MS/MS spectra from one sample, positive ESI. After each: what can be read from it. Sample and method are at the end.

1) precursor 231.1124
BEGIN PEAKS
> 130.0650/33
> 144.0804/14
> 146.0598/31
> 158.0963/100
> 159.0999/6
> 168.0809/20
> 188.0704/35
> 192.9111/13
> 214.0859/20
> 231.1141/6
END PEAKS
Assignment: C13H14N2O2, seen as [M+H]+. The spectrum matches Tetrahydroharman-3-carboxylic acid, CC1NC(C(=O)O)Cc2c1[nH]c1ccccc21 (MSI level 2). Class: Harmala alkaloids. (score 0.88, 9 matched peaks). Retention time: 112 s.
Peak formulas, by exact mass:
- 130.0650 = C9H8N+ indolylmethyl (quinolinium)
- 144.0804 = C10H10N+ (C3H5NO2 lost)
- 146.0598 = C9H8NO+ (C4H7NO lost)
- 158.0963 = C11H12N+ (C2H3NO2 lost)
- 168.0809 = C12H10N+ (CH5NO2 lost)
- 188.0704 = C11H10NO2+ (C2H5N lost)
- 214.0859 = C13H12NO2+ (NH3 lost)
- 231.1141 = C13H15N2O2+ precursor

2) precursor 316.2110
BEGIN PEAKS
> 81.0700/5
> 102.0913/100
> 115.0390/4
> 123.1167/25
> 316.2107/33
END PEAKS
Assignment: C16H30NO5+; most likely C16H29NO5 as [M+H]+. No structure assigned. Class: Fatty Acyls. Retention time: 120 s.
Peak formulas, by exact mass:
- 81.0700 = C6H9+
- 102.0913 = C5H12NO+
- 115.0390 = C5H7O3+
- 123.1167 = C9H15+
- 316.2107 = C16H30NO5+ precursor
Possible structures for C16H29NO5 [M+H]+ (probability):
- COC(=O)CCC(=O)OCCN1C(C)(C)CC(O)CC1(C)C (11%)
- CC1(C)CC(OC(=O)CCCC(=O)O)CC(C)(C)N1CCO (in silico) (3%)
- COC(=O)CCC(=O)OC1CC(C)(C)N(CCO)C(C)(C)C1 (in silico) (3%)
- something else (83%)

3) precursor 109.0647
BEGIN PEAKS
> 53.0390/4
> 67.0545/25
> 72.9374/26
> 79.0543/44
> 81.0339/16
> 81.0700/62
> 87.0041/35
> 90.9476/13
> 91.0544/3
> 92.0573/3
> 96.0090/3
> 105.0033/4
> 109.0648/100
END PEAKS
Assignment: C7H9O+; most likely C7H8O as [M+H]+. No structure assigned. Retention time: 78 s.
Peak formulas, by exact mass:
- 53.0390 = C4H5+ (C3H4O lost)
- 67.0545 = C5H7+ (C2H2O lost)
- 79.0543 = C6H7+ (CH2O lost)
- 81.0339 = C5H5O+ (C2H4 lost)
- 81.0700 = C6H9+ (CO lost)
- 91.0544 = C7H7+ (H2O lost)
- 109.0648 = C7H9O+ precursor
Possible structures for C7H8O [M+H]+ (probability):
- 2-Allylfuran, C=CCc1ccco1 (6%)
- 3-prop-2-enylfuran, C=CCc1ccoc1 (4%)
- something else (90%)

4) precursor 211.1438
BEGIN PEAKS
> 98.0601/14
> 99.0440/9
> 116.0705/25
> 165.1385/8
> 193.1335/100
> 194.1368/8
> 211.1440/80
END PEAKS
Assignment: C11H19N2O2+; most likely C11H18N2O2 as [M+H]+. No structure assigned. Retention time: 119 s.
Peak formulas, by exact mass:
- 98.0601 = C5H8NO+
- 99.0440 = C5H7O2+
- 116.0705 = C5H10NO2+ (C6H9N lost)
- 165.1385 = C10H17N2+ (CH2O2 lost)
- 193.1335 = C11H17N2O+ (H2O lost)
- 211.1440 = C11H19N2O2+ precursor
Possible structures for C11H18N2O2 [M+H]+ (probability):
- 8-(1H-imidazol-5-yl)octanoic acid, O=C(O)CCCCCCCc1cnc[nH]1 (49%)
- something else (51%)

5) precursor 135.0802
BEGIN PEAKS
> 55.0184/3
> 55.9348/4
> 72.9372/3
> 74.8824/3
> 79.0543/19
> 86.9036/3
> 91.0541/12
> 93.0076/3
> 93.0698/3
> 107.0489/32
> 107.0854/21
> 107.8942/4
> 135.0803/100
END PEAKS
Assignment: The ion is C9H11O+. Retention time: 97 s.
Peak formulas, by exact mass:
- 55.0184 = C3H3O+ (C6H8 lost)
- 79.0543 = C6H7+ (C3H4O lost)
- 91.0541 = C7H7+ (C2H4O lost)
- 93.0698 = C7H9+ (C2H2O lost)
- 107.0489 = C7H7O+ (C2H4 lost)
- 107.0854 = C8H11+ (CO lost)
- 135.0803 = C9H11O+ precursor

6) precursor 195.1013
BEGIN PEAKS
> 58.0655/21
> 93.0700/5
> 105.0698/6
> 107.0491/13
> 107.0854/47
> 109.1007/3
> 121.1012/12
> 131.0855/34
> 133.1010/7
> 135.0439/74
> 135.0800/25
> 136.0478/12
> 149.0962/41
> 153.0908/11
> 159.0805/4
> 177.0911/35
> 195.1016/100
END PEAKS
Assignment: C11H15O3+; most likely C11H14O3 as [M+H]+. No structure assigned. Retention time: 72 s.
Peak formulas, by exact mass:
- 93.0700 = C7H9+
- 105.0698 = C8H9+ (C3H6O3 lost)
- 107.0491 = C7H7O+ (C4H8O2 lost)
- 107.0854 = C8H11+ (C3H4O3 lost)
- 109.1007 = C8H13+ (C3H2O3 lost)
- 121.1012 = C9H13+ (C2H2O3 lost)
- 131.0855 = C10H11+ (CH2O2 + H2O lost)
- 133.1010 = C10H13+ (CH2O3 lost)
- 135.0439 = C8H7O2+ (C3H8O lost)
- 135.0800 = C9H11O+ (C2H4O2 lost)
- 149.0962 = C10H13O+ (CH2O2 lost)
- 153.0908 = C9H13O2+ (C2H2O lost)
- 159.0805 = C11H11O+ (2 H2O lost)
- 177.0911 = C11H13O2+ (H2O lost)
- 195.1016 = C11H15O3+ precursor
Possible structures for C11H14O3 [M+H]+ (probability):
- Galiellalactone, CC1C=C2C(=O)OC3CCC(C1)C23O (19%)
- Dehydrololiolide, (R)-, CC1(C)CC(=O)CC2(C)OC(=O)C=C12 (6%)
- 4a,5-dimethyl-4,5,6,7-tetrahydroisochromene-1,3-dione, CC1CCC=C2C(=O)OC(=O)CC21C (4%)
- 8-methyl-2-oxatricyclo[6.3.0.01,5]undecane-3,9-dione, CC12CCC3CC(=O)OC31CCC2=O (3%)
- something else (68%)

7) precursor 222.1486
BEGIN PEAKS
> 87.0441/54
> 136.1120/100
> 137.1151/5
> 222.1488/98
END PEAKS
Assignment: The ion is C13H20NO2+. Retention time: 122 s.
Peak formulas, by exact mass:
- 87.0441 = C4H7O2+
- 136.1120 = C9H14N+ (C4H6O2 lost)
- 222.1488 = C13H20NO2+ precursor

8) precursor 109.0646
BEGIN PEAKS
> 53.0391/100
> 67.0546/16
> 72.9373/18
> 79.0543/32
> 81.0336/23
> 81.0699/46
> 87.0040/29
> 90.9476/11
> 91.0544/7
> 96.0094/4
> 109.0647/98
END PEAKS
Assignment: C7H9O+; most likely C7H8O as [M+H]+. No structure assigned. Retention time: 45 s.
Peak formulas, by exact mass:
- 53.0391 = C4H5+ (C3H4O lost)
- 67.0546 = C5H7+ (C2H2O lost)
- 79.0543 = C6H7+ (CH2O lost)
- 81.0336 = C5H5O+ (C2H4 lost)
- 81.0699 = C6H9+ (CO lost)
- 91.0544 = C7H7+ (H2O lost)
- 109.0647 = C7H9O+ precursor
Possible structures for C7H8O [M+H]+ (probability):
- 2-Allylfuran, C=CCc1ccco1 (6%)
- 3-prop-2-enylfuran, C=CCc1ccoc1 (4%)
- something else (90%)

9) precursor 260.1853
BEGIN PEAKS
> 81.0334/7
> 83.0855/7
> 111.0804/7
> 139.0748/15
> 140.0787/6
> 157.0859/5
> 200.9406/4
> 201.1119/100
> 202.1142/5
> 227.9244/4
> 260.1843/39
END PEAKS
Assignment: C13H26NO4+; most likely C13H26NO4 as [M]+. No structure assigned. Retention time: 123 s.
Peak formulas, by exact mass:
- 81.0334 = C5H5O+
- 83.0855 = C6H11+
- 111.0804 = C7H11O+
- 139.0748 = C8H11O2+
- 157.0859 = C8H13O3+
- 201.1119 = C10H17O4+ (C3H9N lost)
- 260.1843 = C13H26NO4+ precursor
Possible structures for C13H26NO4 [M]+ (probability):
- 2-(7-carboxyheptanoyloxy)ethyl-trimethylazanium, C[N+](C)(C)CCOC(=O)CCCCCCC(=O)O (in silico) (17%)
- something else (83%)

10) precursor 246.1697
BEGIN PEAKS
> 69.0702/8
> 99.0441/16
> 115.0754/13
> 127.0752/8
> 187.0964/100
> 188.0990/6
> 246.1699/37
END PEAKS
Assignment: Tentative composition C12H24NO4+. Class: Organonitrogen compounds. Retention time: 56 s.
Peak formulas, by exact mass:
- 69.0702 = C5H9+
- 99.0441 = C5H7O2+
- 115.0754 = C6H11O2+
- 127.0752 = C7H11O2+
- 187.0964 = C9H15O4+ (C3H9N lost)
- 246.1699 = C12H24NO4+ precursor

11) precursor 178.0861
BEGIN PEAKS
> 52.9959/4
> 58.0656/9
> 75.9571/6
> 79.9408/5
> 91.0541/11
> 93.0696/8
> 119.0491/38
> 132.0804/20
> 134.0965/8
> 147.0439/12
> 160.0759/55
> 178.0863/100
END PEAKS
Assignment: The ion is C10H12NO2+. Retention time: 107 s.
Peak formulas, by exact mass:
- 58.0656 = C3H8N+
- 91.0541 = C7H7+ (C3H5NO2 lost)
- 93.0696 = C7H9+ (C3H3NO2 lost)
- 119.0491 = C8H7O+ (C2H5NO lost)
- 132.0804 = C9H10N+ (CH2O2 lost)
- 134.0965 = C9H12N+ (CO2 lost)
- 147.0439 = C9H7O2+ (CH5N lost)
- 160.0759 = C10H10NO+ (H2O lost)
- 178.0863 = C10H12NO2+ precursor

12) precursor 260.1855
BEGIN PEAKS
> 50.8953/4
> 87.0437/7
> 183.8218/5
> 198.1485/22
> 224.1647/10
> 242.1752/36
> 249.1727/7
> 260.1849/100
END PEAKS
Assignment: The ion is C13H26NO4+. Retention time: 47 s.
Peak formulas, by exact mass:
- 87.0437 = C4H7O2+
- 198.1485 = C11H20NO2+ (C2H6O2 lost)
- 224.1647 = C13H22NO2+ (2 H2O lost)
- 242.1752 = C13H24NO3+ (H2O lost)
- 260.1849 = C13H26NO4+ precursor

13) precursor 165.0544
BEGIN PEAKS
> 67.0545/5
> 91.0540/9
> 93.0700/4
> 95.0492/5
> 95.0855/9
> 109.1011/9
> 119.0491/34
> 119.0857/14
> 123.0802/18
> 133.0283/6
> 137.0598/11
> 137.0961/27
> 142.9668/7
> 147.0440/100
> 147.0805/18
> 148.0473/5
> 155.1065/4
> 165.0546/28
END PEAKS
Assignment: The ion is C9H9O3+. Class: Cinnamic acids and derivatives. Retention time: 84 s.
Peak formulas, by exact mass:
- 67.0545 = C5H7+ (C4H2O3 lost)
- 91.0540 = C7H7+ (C2H2O3 lost)
- 93.0700 = C7H9+ (C2O3 lost)
- 95.0492 = C6H7O+ (C3H2O2 lost)
- 119.0491 = C8H7O+ (CH2O2 lost)
- 133.0283 = C8H5O2+ (CH4O lost)
- 137.0598 = C8H9O2+ (CO lost)
- 147.0440 = C9H7O2+ (H2O lost)
- 165.0546 = C9H9O3+ precursor

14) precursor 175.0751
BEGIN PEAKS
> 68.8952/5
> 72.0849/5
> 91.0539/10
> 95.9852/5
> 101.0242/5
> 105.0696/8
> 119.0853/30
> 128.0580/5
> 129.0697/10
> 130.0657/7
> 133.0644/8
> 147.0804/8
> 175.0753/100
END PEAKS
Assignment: The ion is C11H11O2+. Retention time: 94 s.
Peak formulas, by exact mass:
- 91.0539 = C7H7+ (C4H4O2 lost)
- 105.0696 = C8H9+ (C3H2O2 lost)
- 119.0853 = C9H11+ (C2O2 lost)
- 129.0697 = C10H9+ (CH2O2 lost)
- 133.0644 = C9H9O+ (C2H2O lost)
- 147.0804 = C10H11O+ (CO lost)
- 175.0753 = C11H11O2+ precursor

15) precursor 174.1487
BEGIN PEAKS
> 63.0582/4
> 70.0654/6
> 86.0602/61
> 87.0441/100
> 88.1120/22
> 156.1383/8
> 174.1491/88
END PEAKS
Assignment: C9H20NO2+; most likely C9H19NO2 as [M+H]+. No structure assigned. Class: Carboxylic acids and derivatives. Retention time: 55 s.
Peak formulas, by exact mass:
- 70.0654 = C4H8N+
- 86.0602 = C4H8NO+ (C5H12O lost)
- 87.0441 = C4H7O2+ (C5H13N lost)
- 88.1120 = C5H14N+ (C4H6O2 lost)
- 156.1383 = C9H18NO+ (H2O lost)
- 174.1491 = C9H20NO2+ precursor
Possible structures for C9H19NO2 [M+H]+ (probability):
- 4-(pentylamino)butanoic acid, CCCCCNCCCC(=O)O (31%)
- 4-(3-methylbutylamino)butanoic acid, CC(C)CCNCCCC(=O)O (5%)
- something else (64%)

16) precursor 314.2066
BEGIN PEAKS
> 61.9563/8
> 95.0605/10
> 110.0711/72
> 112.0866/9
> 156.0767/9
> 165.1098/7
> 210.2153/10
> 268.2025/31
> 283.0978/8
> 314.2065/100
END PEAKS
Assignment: The ion is C15H28N3O4+. Retention time: 59 s.
Peak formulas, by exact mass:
- 95.0605 = C5H7N2+
- 110.0711 = C5H8N3+
- 112.0866 = C5H10N3+
- 156.0767 = C6H10N3O2+
- 268.2025 = C14H26N3O2+ (CH2O2 lost)
- 314.2065 = C15H28N3O4+ precursor

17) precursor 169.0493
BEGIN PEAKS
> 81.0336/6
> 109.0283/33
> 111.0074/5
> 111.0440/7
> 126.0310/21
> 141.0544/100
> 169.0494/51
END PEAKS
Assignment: The ion is C8H9O4+. Retention time: 114 s.
Peak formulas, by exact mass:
- 81.0336 = C5H5O+ (C3H4O3 lost)
- 109.0283 = C6H5O2+ (C2H4O2 lost)
- 111.0074 = C5H3O3+ (C3H6O lost)
- 111.0440 = C6H7O2+ (C2H2O2 lost)
- 126.0310 = C6H6O3+•
- 141.0544 = C7H9O3+ (CO lost)
- 169.0494 = C8H9O4+ precursor

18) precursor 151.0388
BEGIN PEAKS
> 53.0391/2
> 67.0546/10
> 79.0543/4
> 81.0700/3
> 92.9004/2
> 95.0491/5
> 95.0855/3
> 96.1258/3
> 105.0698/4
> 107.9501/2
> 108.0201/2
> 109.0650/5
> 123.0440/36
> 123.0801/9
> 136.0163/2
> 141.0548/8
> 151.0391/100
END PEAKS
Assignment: The ion is C8H7O3+. Retention time: 115 s.
Peak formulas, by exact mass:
- 53.0391 = C4H5+ (C4H2O3 lost)
- 67.0546 = C5H7+ (C3O3 lost)
- 79.0543 = C6H7+ (C2O3 lost)
- 95.0491 = C6H7O+ (C2O2 lost)
- 123.0440 = C7H7O2+ (CO lost)
- 151.0391 = C8H7O3+ precursor
Possible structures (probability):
- 2,6-bis(hydroxymethyl)cyclohexa-2,5-diene-1,4-dione, O=C1C=C(CO)C(=O)C(CO)=C1 as [M+H-H2O]+ (7%)
- 4-methyl-3,6-dioxocyclohexa-1,4-diene-1-carbaldehyde, CC1=CC(=O)C(C=O)=CC1=O as [M+H]+ (4%)
- 3,5-dihydroxy-4,6-dimethylcyclohexa-3,5-diene-1,2-dione, CC1=C(O)C(=O)C(=O)C(C)=C1O as [M+H-H2O]+ (3%)
- something else (86%)

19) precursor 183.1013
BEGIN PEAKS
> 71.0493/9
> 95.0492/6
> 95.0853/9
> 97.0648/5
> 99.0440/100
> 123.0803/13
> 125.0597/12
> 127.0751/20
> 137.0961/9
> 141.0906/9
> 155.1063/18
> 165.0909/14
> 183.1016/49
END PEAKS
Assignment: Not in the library, but it fragments like 4-Hydroxy-6-methyl-2-pyrone (Cc1cc(O)cc(=O)o1) offset by +56.0626 = +C4H8. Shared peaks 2, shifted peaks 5. So [M+H]+ of C10H14O3. Treat the relationship as a lead only. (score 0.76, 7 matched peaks). Retention time: 99 s.
Peak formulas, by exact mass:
- 71.0493 = C4H7O+
- 99.0440 = C5H7O2+ (C5H8O lost)
- 123.0803 = C8H11O+ (C2H4O2 lost)
- 125.0597 = C7H9O2+ (C3H6O lost)
- 137.0961 = C9H13O+ (CH2O2 lost)
- 141.0906 = C8H13O2+ (C2H2O lost)
- 155.1063 = C9H15O2+ (CO lost)
- 165.0909 = C10H13O2+ (H2O lost)
- 183.1016 = C10H15O3+ precursor

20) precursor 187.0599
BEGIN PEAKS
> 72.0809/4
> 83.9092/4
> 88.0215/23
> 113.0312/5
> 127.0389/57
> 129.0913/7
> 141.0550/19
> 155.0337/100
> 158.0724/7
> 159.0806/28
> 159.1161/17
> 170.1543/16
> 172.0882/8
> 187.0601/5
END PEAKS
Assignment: C8H11O5+; most likely C8H10O5 as [M+H]+. No structure assigned. Retention time: 102 s.
Peak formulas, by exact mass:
- 127.0389 = C6H7O3+ (C2H4O2 lost)
- 141.0550 = C7H9O3+ (CH2O2 lost)
- 155.0337 = C7H7O4+ (CH4O lost)
- 187.0601 = C8H11O5+ precursor
Possible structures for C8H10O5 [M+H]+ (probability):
- dimethyl (2Z,4E)-2-hydroxyhexa-2,4-dienedioate, COC(=O)C=CC=C(O)C(=O)OC (5%)
- 4R-Talactone B, COC(=O)CC1=C(O)C(=O)OC1C (5%)
- something else (90%)

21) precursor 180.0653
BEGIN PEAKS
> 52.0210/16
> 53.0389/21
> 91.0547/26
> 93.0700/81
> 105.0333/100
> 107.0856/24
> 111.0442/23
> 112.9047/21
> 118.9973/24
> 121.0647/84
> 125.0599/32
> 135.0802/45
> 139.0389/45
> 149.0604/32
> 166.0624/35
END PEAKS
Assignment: The ion is C9H10NO3+. Retention time: 92 s.
Peak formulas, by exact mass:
- 53.0389 = C4H5+
- 91.0547 = C7H7+ (C2H3NO3 lost)
- 93.0700 = C7H9+ (C2HNO3 lost)
- 105.0333 = C7H5O+ (C2H5NO2 lost)
- 111.0442 = C6H7O2+ (C3H3NO lost)
- 121.0647 = C8H9O+ (CHNO2 lost)
- 125.0599 = C7H9O2+ (C2HNO lost)
- 139.0389 = C7H7O3+ (C2H3N lost)

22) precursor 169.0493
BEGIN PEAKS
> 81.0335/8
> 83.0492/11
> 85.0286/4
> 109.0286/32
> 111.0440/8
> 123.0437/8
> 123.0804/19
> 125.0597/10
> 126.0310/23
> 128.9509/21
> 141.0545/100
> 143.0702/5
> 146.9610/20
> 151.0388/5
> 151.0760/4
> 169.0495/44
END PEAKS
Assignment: C8H9O4+; most likely C8H8O4 as [M+H]+. No structure assigned. Retention time: 83 s.
Peak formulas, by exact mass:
- 81.0335 = C5H5O+ (C3H4O3 lost)
- 83.0492 = C5H7O+ (C3H2O3 lost)
- 85.0286 = C4H5O2+ (C4H4O2 lost)
- 109.0286 = C6H5O2+ (C2H4O2 lost)
- 111.0440 = C6H7O2+ (C2H2O2 lost)
- 123.0437 = C7H7O2+ (CH2O2 lost)
- 125.0597 = C7H9O2+ (CO2 lost)
- 126.0310 = C6H6O3+•
- 141.0545 = C7H9O3+ (CO lost)
- 151.0388 = C8H7O3+ (H2O lost)
- 169.0495 = C8H9O4+ precursor
Possible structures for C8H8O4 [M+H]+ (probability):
- 2,6-Dimethoxyquinone, COC1=CC(=O)C=C(OC)C1=O (30%)
- 2,5-Dimethoxy-1,4-benzoquinone, COC1=CC(=O)C(OC)=CC1=O (17%)
- 4,5-dimethoxycyclohexa-3,5-diene-1,2-dione, COC1=CC(=O)C(=O)C=C1OC (9%)
- 3,5-dimethoxycyclohexa-3,5-diene-1,2-dione, COC1=CC(=O)C(=O)C(OC)=C1 (5%)
- something else (39%)

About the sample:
Organism: Homo sapiens
Mass spectrometer: Q Exactive
Material: stool
Method: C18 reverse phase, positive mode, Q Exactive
Extract: ethanol-water (9:1)
Time: visit 2
Treatment: sleep restriction/sleep loss
Project: ONR Primary - Stool
Keywords: metabolomics, GNPS, Humans, Sleep
Accession: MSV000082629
